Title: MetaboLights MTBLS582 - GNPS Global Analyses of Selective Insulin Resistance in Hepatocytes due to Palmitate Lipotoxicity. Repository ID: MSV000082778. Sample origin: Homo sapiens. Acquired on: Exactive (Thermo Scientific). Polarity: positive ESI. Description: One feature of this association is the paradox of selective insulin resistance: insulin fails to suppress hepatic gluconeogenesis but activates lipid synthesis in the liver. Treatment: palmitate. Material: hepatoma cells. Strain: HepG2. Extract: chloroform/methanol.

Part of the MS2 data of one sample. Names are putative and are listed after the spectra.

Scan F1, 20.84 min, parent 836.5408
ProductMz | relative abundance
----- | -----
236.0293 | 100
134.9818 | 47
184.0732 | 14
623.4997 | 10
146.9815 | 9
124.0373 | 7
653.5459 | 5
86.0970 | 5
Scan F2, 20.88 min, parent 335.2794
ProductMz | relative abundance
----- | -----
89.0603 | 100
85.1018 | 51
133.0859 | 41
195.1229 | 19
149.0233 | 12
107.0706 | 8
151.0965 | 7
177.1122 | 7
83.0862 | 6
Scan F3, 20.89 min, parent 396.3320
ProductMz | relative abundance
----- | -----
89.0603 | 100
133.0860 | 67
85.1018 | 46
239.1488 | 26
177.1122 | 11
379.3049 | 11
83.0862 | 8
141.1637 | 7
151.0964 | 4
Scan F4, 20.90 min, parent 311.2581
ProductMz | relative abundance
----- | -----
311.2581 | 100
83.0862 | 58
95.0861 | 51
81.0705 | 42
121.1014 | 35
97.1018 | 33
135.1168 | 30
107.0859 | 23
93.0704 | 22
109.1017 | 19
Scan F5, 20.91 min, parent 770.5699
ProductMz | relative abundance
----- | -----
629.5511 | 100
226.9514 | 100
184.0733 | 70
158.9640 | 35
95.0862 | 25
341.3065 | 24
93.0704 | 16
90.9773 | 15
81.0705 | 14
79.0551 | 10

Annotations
F1 (836.5408): No confident match or formula.
F2 (335.2794): C18H39O5+; most likely C18H38O5 as [M+H]+. No structure assigned. Class: Organooxygen compounds.
Structure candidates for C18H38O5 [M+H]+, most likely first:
2-[2-[2-(2-decoxyethoxy)ethoxy]ethoxy]ethanol, CCCCCCCCCCOCCOCCOCCOCCO, p=30%
2-[2-[2-[2-(3-methylnonoxy)ethoxy]ethoxy]ethoxy]ethanol, CCCCCCC(C)CCOCCOCCOCCOCCO, p=7%
2-[2-[2-[2-(8-methylnonoxy)ethoxy]ethoxy]ethoxy]ethanol, CC(C)CCCCCCCOCCOCCOCCOCCO, p=6%
2-[2-[2-[2-(7-methylnonoxy)ethoxy]ethoxy]ethoxy]ethanol, CCC(C)CCCCCCOCCOCCOCCOCCO, p=3%
other, p=54%
Peaks:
m/z 195.1229 C8H19O5+
m/z 151.0965 C6H15O4+
m/z 107.0706 C4H11O3+
m/z 85.1018 C6H13+
m/z 83.0862 C6H11+
F3 (396.3320): C20H46NO6+; most likely C20H42O6 as [M+NH4]+. No structure assigned. Class: Organooxygen compounds.
Structure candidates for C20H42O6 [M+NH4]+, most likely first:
2-[2-[2-[2-(2-decoxyethoxy)ethoxy]ethoxy]ethoxy]ethanol, CCCCCCCCCCOCCOCCOCCOCCOCCO, p=52%
CCCCC(C)CCCCOCCOCCOCCOCCOCCO, p=6%
CCCCCCC(C)CCOCCOCCOCCOCCOCCO, p=5%
CC(C)CCCCCCCOCCOCCOCCOCCOCCO, p=4%
CCCCCC(C)CCCOCCOCCOCCOCCOCCO, p=4%
other, p=29%
Peaks:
m/z 177.1122 C8H17O4+
m/z 151.0964 C6H15O4+
m/z 141.1637 C10H21+
m/z 133.0860 C6H13O3+
m/z 89.0603 C4H9O2+
m/z 85.1018 C6H13+
m/z 83.0862 C6H11+
F4 (311.2581): Ion formula C19H35O3+; adduct and structure open. Class: Glycerolipids.
Peaks:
m/z 311.2581 C19H35O3+ (precursor)
m/z 135.1168 C10H15+
m/z 121.1014 C9H13+
m/z 109.1017 C8H13+
m/z 107.0859 C8H11+
m/z 97.1018 C7H13+
m/z 95.0861 C7H11+
m/z 93.0704 C7H9+
m/z 83.0862 C6H11+
m/z 81.0705 C6H9+
F5 (770.5699): Ion formula C43H81NO8P+; adduct and structure open. Class: Glycerophospholipids.
Peaks:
m/z 629.5511 C41H73O4+
m/z 341.3065 C21H41O3+
m/z 184.0733 C5H15NO4P+
m/z 95.0862 C7H11+
m/z 93.0704 C7H9+
m/z 81.0705 C6H9+
m/z 79.0551 C6H7+
